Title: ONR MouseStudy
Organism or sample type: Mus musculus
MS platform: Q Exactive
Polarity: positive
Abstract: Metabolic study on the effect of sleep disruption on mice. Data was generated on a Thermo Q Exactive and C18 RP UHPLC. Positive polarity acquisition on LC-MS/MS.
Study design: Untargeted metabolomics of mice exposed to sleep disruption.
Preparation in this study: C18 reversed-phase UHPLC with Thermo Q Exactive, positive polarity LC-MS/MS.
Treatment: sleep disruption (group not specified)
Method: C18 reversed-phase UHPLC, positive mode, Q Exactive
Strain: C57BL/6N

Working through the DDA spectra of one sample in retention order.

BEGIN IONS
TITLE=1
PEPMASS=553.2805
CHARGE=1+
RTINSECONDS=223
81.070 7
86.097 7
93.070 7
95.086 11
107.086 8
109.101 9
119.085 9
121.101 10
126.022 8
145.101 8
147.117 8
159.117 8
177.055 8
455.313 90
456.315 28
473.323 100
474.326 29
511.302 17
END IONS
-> C27H46NaO8S+; most likely C27H46O8S as [M+Na]+. No structure assigned. Likely class: Steroids and steroid derivatives.
Annotated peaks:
473.323 C27H46NaO5+ (SO3 lost)
455.313 C27H44NaO4+ (H2O4S lost)
177.055 C10H9O3+
159.117 C12H15+
147.117 C11H15+
145.101 C11H13+
119.085 C9H11+
109.101 C8H13+
107.086 C8H11+
95.086 C7H11+
93.070 C7H9+
81.070 C6H9+

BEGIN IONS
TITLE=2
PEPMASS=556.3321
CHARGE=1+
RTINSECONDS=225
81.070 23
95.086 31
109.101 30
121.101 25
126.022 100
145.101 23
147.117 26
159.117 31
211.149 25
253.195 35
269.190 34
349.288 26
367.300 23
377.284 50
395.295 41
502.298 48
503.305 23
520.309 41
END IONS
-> C29H50NO7S+; most likely C29H49NO7S as [M+H]+. No structure assigned. Likely class: Steroids and steroid derivatives.
Annotated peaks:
520.309 C29H46NO5S+ (2 H2O lost)
502.298 C29H44NO4S+ (3 H2O lost)
395.295 C27H39O2+ (C2H11NO5S lost)
377.284 C27H37O+ (C2H13NO6S lost)
367.300 C26H39O+ (C3H11NO6S lost)
349.288 C26H37+
269.190 C19H25O+
253.195 C19H25+
211.149 C16H19+
159.117 C12H15+
147.117 C11H15+
145.101 C11H13+
126.022 C2H8NO3S+
109.101 C8H13+
95.086 C7H11+
81.070 C6H9+

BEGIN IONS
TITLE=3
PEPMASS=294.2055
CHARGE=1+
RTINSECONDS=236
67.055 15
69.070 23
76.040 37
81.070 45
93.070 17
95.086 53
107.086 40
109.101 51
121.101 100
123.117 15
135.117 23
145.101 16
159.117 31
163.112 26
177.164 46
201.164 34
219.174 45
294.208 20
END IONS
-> The ion is C17H28NO3+.
Annotated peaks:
294.208 C17H28NO3+ (precursor)
219.174 C15H23O+ (C2H5NO2 lost)
201.164 C15H21+ (C2H7NO3 lost)
177.164 C13H21+ (C4H7NO3 lost)
163.112 C11H15O+ (C6H13NO2 lost)
159.117 C12H15+ (C5H13NO3 lost)
145.101 C11H13+ (C6H15NO3 lost)
135.117 C10H15+ (C7H13NO3 lost)
123.117 C9H15+ (C8H13NO3 lost)
109.101 C8H13+ (C9H15NO3 lost)
107.086 C8H11+ (C9H17NO3 lost)
95.086 C7H11+ (C10H17NO3 lost)
93.070 C7H9+
81.070 C6H9+
76.040 C2H6NO2+
69.070 C5H9+
67.055 C5H7+

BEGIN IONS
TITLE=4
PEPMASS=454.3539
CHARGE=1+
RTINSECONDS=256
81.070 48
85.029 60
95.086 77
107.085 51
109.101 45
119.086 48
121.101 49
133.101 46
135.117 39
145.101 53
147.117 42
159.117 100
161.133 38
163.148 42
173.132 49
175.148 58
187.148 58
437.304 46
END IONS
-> [M+H]+ of CAR 19:2;O, C26H47NO5 (rule-based lipid annotation).
Annotated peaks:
187.148 C14H19+
175.148 C13H19+
173.132 C13H17+
163.148 C12H19+
161.133 C12H17+
159.117 C12H15+
147.117 C11H15+
145.101 C11H13+
135.117 C10H15+
119.086 C9H11+
109.101 C8H13+
107.085 C8H11+
95.086 C7H11+
85.029 C4H5O2+
81.070 C6H9+

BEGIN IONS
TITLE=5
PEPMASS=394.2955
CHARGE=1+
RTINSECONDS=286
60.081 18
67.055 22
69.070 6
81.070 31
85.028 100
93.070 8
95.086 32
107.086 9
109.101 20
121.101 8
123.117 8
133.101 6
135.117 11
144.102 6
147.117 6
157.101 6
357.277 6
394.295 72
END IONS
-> Level 3: CAR 16:3 | C23H39NO4 | [M+H]+. The chain is known only by its carbons and double bonds.
Annotated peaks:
394.295 C23H40NO4+ (precursor)
157.101 C12H13+
147.117 C11H15+
144.102 C7H14NO2+
135.117 C10H15+
123.117 C9H15+
109.101 C8H13+
107.086 C8H11+
95.086 C7H11+
93.070 C7H9+
85.028 C4H5O2+
81.070 C6H9+
69.070 C5H9+
67.055 C5H7+
60.081 C3H10N+

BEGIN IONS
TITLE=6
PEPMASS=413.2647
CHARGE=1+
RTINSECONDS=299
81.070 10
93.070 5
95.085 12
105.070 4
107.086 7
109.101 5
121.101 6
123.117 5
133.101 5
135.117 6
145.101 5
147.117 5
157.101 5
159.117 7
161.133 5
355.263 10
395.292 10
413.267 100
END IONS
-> C24H38NaO4+; most likely C24H38O4 as [M+Na]+. No structure assigned.
Possible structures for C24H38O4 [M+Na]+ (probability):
CC(CCC(=O)O)C1CCC2C3CC(=O)C4CC(O)CCC4(C)C3CCC12C: 0.08
3alpha,7beta-Dihydroxy-5beta-chol-22-en-24-oic Acid, CC(C=CC(=O)O)C1CCC2C3C(O)CC4CC(O)CCC4(C)C3CCC12C: 0.06
12alpha-hydroxy-3-oxo-5beta-cholan-24-oate, CC(CCC(=O)O)C1CCC2C3CCC4CC(=O)CCC4(C)C3CC(O)C12C: 0.03
other: 0.83
Annotated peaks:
413.267 C24H38NaO4+ (precursor)
355.263 C24H35O2+ (H3NaO2 lost)
161.133 C12H17+
159.117 C12H15+
157.101 C12H13+
147.117 C11H15+
145.101 C11H13+
135.117 C10H15+
123.117 C9H15+
109.101 C8H13+
107.086 C8H11+
105.070 C8H9+
95.085 C7H11+
93.070 C7H9+
81.070 C6H9+

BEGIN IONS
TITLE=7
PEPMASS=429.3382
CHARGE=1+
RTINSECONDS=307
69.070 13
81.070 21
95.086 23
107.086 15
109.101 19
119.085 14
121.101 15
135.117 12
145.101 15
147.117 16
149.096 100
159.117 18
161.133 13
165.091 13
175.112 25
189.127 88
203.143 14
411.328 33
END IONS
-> The ion is C28H45O3+.
Annotated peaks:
203.143 C14H19O+
189.127 C13H17O+
175.112 C12H15O+
165.091 C10H13O2+
161.133 C12H17+
159.117 C12H15+
149.096 C10H13O+
147.117 C11H15+
145.101 C11H13+
135.117 C10H15+
119.085 C9H11+
109.101 C8H13+
107.086 C8H11+
95.086 C7H11+
81.070 C6H9+
69.070 C5H9+
